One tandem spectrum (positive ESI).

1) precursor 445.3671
165.092; 999 [C10H13O2+] / 139.077; 308 [C8H11O2+] / 429.373; 119 / 166.096; 113 /
400.369; 104 / 163.076; 96 [C10H11O2+] / 205.123; 87 [C13H17O2+] / 109.101; 83 [C8H13+] /
151.073; 81 / 95.050; 77 [C6H7O+] / 123.111; 76 / 165.039; 72 /
91.059; 70 / 137.063; 70 / 173.086; 68 / 187.114; 68 /
203.173; 68 / 121.061; 66
Ion formula C29H49O3+; adduct and structure open. (p = 0.91). Retention time: 408 s.

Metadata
Sample origin: Mus musculus
Mass spectrometer: impact
Run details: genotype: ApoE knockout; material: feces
Study: ApoE-Knockout Mice Hypoxia Antibiotics
Accession: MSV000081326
